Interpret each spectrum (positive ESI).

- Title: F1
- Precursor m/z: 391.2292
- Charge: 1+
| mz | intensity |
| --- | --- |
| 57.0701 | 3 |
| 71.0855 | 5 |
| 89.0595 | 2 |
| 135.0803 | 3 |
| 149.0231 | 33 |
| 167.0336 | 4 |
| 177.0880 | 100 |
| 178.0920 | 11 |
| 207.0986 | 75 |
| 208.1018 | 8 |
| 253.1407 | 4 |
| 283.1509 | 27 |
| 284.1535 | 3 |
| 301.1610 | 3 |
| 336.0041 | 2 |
Assigned ions: 207.0986 C8H11N6O+, 177.0880 C7H9N6+, 149.0231 C8H5O3+, 71.0855 C5H11+. C15H30N6O6, seen as [M+H]+; assigned to Hexa(methoxymethyl)melamine, COCN(COC)c1nc(N(COC)COC)nc(N(COC)COC)n1. Likely class: Organonitrogen compounds. Observed at 272 s.
Possible structures for C15H30N6O6 [M+H]+ (probability): Hexa(methoxymethyl)melamine, COCN(COC)c1nc(N(COC)COC)nc(N(COC)COC)n1: 0.91; something else: 0.09

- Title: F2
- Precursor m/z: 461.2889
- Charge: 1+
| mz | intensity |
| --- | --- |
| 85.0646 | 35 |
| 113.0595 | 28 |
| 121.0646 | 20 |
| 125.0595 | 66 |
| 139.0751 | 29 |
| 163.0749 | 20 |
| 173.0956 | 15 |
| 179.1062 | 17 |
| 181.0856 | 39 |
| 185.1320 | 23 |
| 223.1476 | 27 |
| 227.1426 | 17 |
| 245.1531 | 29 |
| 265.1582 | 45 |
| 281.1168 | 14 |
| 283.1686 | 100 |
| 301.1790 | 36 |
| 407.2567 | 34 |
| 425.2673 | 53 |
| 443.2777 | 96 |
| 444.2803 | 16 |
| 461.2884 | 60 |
Fragment formulas: 443.2777 C27H39O5+, 283.1686 C19H23O2+, 125.0595 C7H9O2+. The ion is C27H41O6+. Observed at 271 s.

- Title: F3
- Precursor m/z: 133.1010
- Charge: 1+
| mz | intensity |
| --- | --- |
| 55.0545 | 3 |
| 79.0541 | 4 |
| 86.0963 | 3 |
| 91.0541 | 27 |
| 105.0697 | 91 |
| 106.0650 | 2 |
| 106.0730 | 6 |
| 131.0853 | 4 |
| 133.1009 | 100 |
Peaks explained: 105.0697 C8H9+, 91.0541 C7H7+, 79.0541 C6H7+. The ion is C10H13+. Observed at 272 s.

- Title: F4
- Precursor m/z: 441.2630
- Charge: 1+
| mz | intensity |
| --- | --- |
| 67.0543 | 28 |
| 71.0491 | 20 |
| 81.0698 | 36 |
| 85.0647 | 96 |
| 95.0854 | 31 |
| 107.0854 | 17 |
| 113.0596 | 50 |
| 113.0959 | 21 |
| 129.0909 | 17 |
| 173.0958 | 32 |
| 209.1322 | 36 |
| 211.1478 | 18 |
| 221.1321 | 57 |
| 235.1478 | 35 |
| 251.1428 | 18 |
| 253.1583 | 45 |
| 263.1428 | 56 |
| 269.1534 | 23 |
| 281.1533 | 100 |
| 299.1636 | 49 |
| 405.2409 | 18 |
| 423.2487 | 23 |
Peaks explained: 299.1636 C19H23O3+, 281.1533 C19H21O2+, 263.1428 C19H19O+, 221.1321 C17H17+, 113.0596 C6H9O2+, 85.0647 C5H9O+. The ion is C27H37O5+. Observed at 275 s.

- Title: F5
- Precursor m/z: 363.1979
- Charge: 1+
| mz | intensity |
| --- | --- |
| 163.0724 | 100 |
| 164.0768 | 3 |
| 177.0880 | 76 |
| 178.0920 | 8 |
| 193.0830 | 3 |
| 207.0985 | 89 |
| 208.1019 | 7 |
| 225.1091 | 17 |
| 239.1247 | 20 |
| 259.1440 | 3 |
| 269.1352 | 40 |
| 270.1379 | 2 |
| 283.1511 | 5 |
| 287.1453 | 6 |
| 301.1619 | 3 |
Assigned ions: 287.1453 C10H19N6O4+, 269.1352 C10H17N6O3+, 177.0880 C7H9N6+, 163.0724 C6H7N6+. Ion C13H27N6O6+, likely [M+H]+ of C13H26N6O6; structure open. Likely class: Organonitrogen compounds. Observed at 261 s.
Possible structures for C13H26N6O6 [M+H]+ (probability): COCN(CO)c1nc(N(CO)COC)nc(N(COC)COC)n1: 0.46; COCN(COC)c1nc(N(CO)CO)nc(N(COC)COC)n1: 0.23; something else: 0.31

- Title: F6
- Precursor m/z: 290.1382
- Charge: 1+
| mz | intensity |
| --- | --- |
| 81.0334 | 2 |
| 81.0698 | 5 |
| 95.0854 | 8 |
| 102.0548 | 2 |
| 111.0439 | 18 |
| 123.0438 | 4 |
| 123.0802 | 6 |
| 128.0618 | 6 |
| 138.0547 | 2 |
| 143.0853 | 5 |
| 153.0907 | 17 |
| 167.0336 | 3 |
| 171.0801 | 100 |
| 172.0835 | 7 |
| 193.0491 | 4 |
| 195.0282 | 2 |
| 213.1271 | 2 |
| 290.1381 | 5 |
Fragments: 171.0801 C12H11O+, 111.0439 C6H7O2+. The ion is C16H20NO4+. Observed at 272 s.

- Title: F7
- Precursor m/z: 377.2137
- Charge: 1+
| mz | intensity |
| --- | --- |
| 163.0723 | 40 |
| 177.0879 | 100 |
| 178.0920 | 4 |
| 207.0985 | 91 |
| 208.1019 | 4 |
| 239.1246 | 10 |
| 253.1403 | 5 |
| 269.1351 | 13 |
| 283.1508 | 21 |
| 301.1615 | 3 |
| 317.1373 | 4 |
Fragments: 207.0985 C8H11N6O+, 177.0879 C7H9N6+. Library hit: COCN(CO)c1nc(N(COC)COC)nc(N(COC)COC)n1; C14H28N6O6; [M+H]+. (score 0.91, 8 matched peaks). Observed at 267 s.

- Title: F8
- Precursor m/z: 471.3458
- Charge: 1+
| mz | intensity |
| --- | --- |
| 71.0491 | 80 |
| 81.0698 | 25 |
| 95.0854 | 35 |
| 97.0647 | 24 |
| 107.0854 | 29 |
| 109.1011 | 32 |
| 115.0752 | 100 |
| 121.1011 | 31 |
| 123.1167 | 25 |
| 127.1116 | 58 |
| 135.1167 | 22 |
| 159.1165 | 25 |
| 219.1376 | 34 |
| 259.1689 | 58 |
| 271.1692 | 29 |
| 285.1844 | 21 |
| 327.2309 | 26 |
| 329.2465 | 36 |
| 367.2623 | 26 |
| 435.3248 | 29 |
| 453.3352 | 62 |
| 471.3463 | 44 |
Main product ions: 453.3352 C30H45O3+, 329.2465 C22H33O2+, 259.1689 C17H23O2+, 127.1116 C8H15O+, 115.0752 C6H11O2+, 71.0491 C4H7O+. The ion is C30H47O4+. Observed at 276 s.

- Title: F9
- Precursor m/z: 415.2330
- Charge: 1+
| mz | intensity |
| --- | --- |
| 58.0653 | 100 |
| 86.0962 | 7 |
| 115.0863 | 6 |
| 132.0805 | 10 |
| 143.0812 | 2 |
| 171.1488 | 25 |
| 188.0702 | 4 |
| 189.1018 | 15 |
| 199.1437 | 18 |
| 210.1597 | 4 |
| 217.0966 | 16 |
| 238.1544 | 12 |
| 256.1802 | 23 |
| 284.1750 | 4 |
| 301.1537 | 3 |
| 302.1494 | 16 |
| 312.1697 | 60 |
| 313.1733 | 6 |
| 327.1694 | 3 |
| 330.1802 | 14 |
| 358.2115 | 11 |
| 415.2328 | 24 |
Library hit: Tentoxin; C22H30N4O4; [M+H]+; CC(C)CC1NC(=O)C(C)N(C)C(=O)CNC(=O)C(=Cc2ccccc2)N(C)C1=O. Stereochemistry is not determined. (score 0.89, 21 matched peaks). Observed at 273 s.

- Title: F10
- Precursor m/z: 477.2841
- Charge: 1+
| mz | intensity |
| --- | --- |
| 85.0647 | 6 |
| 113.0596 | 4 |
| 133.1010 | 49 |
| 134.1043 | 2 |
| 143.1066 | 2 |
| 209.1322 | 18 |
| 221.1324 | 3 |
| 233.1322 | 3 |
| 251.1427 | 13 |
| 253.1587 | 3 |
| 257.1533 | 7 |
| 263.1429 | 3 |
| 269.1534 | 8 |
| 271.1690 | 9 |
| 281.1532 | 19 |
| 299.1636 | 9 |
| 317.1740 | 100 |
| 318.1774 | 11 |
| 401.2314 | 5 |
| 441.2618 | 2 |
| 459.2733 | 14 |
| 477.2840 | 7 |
Fragments: 317.1740 C19H25O4+, 209.1322 C16H17+, 133.1010 C10H13+. The ion is C27H41O7+. Observed at 259 s.

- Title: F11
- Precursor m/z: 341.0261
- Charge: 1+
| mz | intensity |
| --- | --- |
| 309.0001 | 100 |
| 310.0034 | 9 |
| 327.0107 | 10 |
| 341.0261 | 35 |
Ion C15H10NaO8+, likely [M+Na]+ of C15H10O8; structure open. Observed at 276 s.
Possible structures for C15H10O8 [M+Na]+ (probability): Lateropyrone, COC(=O)c1oc(=O)c2c(O)c3c(=O)cc(C)oc3cc2c1O: 0.24; 4-O-Carbomethoxylamellicolic anhydride, COC(=O)c1c(O)c2c3c(c(O)cc(O)c3c1C)C(=O)OC2=O: 0.15; something else: 0.61

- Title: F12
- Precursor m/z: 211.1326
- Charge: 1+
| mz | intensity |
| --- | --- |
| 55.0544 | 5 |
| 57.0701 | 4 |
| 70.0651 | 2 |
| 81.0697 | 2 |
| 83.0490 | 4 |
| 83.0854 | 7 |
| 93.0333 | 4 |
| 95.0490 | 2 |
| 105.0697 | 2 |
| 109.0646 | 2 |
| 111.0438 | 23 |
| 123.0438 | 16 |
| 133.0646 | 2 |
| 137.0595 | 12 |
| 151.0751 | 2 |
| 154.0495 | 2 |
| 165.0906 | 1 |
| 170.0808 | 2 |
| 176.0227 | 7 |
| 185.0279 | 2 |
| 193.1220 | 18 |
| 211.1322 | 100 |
Fragment formulas: 193.1220 C12H17O2+, 111.0438 C6H7O2+. The ion is C12H19O3+. Observed at 270 s.

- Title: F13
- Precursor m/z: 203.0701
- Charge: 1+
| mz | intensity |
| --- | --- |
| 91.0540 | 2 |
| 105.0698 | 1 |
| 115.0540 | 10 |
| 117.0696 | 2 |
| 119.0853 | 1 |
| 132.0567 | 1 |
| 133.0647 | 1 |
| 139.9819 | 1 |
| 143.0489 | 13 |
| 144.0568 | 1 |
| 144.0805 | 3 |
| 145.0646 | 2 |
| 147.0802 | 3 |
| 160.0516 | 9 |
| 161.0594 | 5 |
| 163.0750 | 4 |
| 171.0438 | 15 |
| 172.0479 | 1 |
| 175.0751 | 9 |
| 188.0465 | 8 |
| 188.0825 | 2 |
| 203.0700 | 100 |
Main product ions: 171.0438 C11H7O2+, 143.0489 C10H7O+. The ion is C12H11O3+. Observed at 263 s.

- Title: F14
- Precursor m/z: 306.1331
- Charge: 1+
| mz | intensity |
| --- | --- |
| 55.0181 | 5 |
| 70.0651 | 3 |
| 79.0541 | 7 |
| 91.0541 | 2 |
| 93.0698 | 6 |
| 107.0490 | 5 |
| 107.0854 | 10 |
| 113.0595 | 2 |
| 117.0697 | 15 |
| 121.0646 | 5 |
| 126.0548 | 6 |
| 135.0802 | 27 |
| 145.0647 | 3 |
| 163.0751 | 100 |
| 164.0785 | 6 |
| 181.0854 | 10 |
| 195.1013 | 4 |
Main product ions: 163.0751 C10H11O2+, 135.0802 C9H11O+. The ion is C16H20NO5+. Observed at 263 s.

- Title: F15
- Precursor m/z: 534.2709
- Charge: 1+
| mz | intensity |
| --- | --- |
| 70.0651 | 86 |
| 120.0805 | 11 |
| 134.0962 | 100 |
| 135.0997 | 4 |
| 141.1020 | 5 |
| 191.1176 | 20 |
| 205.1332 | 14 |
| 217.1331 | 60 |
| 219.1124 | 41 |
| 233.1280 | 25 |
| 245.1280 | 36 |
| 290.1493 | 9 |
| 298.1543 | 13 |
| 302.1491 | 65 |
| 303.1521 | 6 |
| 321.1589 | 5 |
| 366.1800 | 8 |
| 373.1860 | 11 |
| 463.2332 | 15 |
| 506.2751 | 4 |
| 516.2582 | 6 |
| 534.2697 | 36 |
Main product ions: 134.0962 C9H12N+, 70.0651 C4H8N+. Ion C29H36N5O5+, likely [M+H]+ of C29H35N5O5; structure open. Observed at 265 s.
Possible structures for C29H35N5O5 [M+H]+ (probability): CC1NC(=O)C(Cc2ccccc2)N(C)C(=O)CNC(=O)C(Cc2ccccc2)NC(=O)C2CCCN2C1=O (in silico): 0.20; something else: 0.80

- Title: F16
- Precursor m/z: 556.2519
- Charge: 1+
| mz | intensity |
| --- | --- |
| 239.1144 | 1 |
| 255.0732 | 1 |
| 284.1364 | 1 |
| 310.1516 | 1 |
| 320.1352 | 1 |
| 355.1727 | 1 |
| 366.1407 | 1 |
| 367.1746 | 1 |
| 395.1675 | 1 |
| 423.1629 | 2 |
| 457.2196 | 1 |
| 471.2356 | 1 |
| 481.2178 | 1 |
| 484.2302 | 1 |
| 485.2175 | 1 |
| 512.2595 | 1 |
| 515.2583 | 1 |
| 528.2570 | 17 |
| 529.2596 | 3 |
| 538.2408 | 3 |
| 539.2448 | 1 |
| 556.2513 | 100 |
Peaks explained: 538.2408 C29H33N5NaO4+, 528.2570 C28H35N5NaO4+, 484.2302 C26H31N5NaO3+, 471.2356 C26H32N4NaO3+, 423.1629 C20H24N4NaO5+, 284.1364 C14H19N3NaO2+. Ion C29H35N5NaO5+, likely [M+Na]+ of C29H35N5O5; structure open. Likely class: Carboxylic acids and derivatives. Observed at 265 s.

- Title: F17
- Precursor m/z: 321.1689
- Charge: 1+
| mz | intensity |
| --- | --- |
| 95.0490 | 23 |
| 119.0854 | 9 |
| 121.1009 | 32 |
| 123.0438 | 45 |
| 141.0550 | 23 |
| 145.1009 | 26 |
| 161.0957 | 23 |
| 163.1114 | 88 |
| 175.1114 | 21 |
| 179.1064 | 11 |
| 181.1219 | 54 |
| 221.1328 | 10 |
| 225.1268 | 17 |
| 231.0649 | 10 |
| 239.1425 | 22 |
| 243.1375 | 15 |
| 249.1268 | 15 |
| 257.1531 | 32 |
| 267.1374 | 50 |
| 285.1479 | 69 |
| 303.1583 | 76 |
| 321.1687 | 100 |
Fragments: 303.1583 C18H23O4+, 285.1479 C18H21O3+, 267.1374 C18H19O2+, 181.1219 C11H17O2+, 163.1114 C11H15O+, 123.0438 C7H7O2+. Ion C18H25O5+, likely [M+H]+ of C18H24O5; structure open. Observed at 270 s.
Possible structures for C18H24O5 [M+H]+ (probability): CC12CCC3C(CCC4(O)C(O)C(=O)C=CC34O)C1CCC2=O: 0.04; Tricycloalternarene L, CC(CCC(=O)O)C1=CCC2(C)OC3=C(CC12)C(=O)CCC3O: 0.03; Tricycloalternarene a, CC(CCC(=O)O)C1=CCC2(C)OC3=C(CC12)C(=O)C(O)CC3: 0.03; something else: 0.90

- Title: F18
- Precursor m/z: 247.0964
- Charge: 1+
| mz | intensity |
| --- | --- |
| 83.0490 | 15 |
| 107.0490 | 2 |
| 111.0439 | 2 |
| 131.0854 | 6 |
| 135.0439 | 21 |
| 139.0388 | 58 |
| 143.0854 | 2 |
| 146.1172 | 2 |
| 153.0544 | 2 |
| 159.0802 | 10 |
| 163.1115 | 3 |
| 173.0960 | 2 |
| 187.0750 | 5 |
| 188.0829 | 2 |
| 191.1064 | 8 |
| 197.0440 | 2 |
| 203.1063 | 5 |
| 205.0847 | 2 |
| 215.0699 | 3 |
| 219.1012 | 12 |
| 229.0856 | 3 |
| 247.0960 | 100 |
Fragments: 139.0388 C7H7O3+, 135.0439 C8H7O2+, 83.0490 C5H7O+. The ion is C14H15O4+. Observed at 258 s.

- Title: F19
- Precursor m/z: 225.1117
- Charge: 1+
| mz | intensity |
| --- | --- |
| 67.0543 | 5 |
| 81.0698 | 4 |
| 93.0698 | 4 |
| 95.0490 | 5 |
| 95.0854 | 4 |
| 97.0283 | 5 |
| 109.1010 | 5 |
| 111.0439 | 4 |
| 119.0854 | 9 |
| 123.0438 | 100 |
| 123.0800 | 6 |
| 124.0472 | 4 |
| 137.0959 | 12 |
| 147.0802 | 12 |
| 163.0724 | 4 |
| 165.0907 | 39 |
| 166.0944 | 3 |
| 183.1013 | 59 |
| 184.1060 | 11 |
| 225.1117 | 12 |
Fragment formulas: 183.1013 C10H15O3+, 165.0907 C10H13O2+, 147.0802 C10H11O+, 137.0959 C9H13O+, 123.0438 C7H7O2+, 119.0854 C9H11+. Ion C12H17O4+, likely [M+H]+ of C12H16O4; structure open. Observed at 272 s.

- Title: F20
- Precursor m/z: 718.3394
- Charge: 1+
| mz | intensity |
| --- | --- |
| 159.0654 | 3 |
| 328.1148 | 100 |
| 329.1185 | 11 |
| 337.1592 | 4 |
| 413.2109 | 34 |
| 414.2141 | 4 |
Unknown. Observed at 264 s.

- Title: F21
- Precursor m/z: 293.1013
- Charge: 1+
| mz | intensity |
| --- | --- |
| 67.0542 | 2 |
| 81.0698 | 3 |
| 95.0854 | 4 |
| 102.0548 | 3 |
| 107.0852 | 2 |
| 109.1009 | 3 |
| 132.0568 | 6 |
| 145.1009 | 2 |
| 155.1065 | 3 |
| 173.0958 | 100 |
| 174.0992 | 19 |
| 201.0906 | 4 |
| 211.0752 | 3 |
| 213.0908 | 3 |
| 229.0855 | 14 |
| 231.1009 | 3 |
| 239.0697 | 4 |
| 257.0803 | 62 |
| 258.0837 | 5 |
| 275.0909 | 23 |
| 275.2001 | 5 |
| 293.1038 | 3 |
Main product ions: 275.0909 C15H15O5+, 257.0803 C15H13O4+, 229.0855 C14H13O3+, 201.0906 C13H13O2+, 173.0958 C12H13O+. Ion C15H17O6+, likely [M+H]+ of C15H16O6; structure open. Observed at 274 s.
Possible structures for C15H16O6 [M+H]+ (probability): Altenuene, COc1cc(O)c2c(c1)C1=CC(O)C(O)CC1(C)OC2=O: 0.48; something else: 0.52

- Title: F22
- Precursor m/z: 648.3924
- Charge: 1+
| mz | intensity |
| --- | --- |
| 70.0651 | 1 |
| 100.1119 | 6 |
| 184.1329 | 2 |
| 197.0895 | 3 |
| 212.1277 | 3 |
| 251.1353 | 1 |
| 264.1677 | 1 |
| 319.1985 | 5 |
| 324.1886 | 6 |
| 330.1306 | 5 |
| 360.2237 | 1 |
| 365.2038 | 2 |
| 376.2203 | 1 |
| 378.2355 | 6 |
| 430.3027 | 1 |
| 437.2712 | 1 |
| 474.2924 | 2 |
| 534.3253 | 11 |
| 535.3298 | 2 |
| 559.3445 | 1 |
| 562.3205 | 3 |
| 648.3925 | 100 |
Peaks explained: 534.3253 C25H45N5NaO6+, 324.1886 C14H27N3NaO4+. Ion C31H55N5NaO8+, likely [M+Na]+ of C31H55N5O8; structure open. Observed at 276 s.

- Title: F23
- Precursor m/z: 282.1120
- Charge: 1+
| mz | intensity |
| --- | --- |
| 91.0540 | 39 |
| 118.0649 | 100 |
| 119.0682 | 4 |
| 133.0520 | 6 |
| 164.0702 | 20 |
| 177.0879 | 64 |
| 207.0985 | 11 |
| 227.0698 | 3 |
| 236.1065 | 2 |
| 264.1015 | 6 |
Ion C17H16NO3+, likely [M+H]+ of C17H15NO3; structure open. Observed at 268 s.
Possible structures for C17H15NO3 [M+H]+ (probability): O=C(Cc1ccccc1)NC(=Cc1ccccc1)C(=O)O (in silico): 0.17; something else: 0.83

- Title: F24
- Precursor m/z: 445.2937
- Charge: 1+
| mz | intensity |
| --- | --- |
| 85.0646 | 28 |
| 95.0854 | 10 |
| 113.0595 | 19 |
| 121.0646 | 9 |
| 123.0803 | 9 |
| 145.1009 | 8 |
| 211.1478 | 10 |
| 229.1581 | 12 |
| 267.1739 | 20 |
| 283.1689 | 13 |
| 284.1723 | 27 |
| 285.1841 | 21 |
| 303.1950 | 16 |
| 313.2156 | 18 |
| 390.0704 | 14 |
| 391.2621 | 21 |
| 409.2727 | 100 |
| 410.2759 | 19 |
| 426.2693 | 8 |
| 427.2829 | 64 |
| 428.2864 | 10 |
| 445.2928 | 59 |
Fragment formulas: 427.2829 C27H39O4+, 409.2727 C27H37O3+, 85.0646 C5H9O+. The ion is C27H41O5+. Likely class: Steroids and steroid derivatives. Observed at 274 s.

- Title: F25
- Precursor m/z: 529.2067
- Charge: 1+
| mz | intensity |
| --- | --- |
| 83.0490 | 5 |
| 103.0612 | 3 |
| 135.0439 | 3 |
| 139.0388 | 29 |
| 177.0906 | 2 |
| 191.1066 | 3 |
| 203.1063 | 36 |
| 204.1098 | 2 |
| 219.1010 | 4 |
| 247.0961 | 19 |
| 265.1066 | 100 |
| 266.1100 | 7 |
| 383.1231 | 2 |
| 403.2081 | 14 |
Fragment formulas: 265.1066 C14H17O5+, 203.1063 C13H15O2+. The ion is C28H33O10+. Observed at 258 s.

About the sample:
Source: Alternaria
Instrument: Q Exactive
Preparation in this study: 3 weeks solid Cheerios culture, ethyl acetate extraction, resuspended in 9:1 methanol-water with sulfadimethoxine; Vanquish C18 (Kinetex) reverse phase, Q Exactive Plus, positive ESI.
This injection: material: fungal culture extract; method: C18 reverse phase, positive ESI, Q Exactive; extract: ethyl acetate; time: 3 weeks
Title: Chemical and Genetic Fungal Diversity
Keywords: LCMS, ALTERNARIA
Accession: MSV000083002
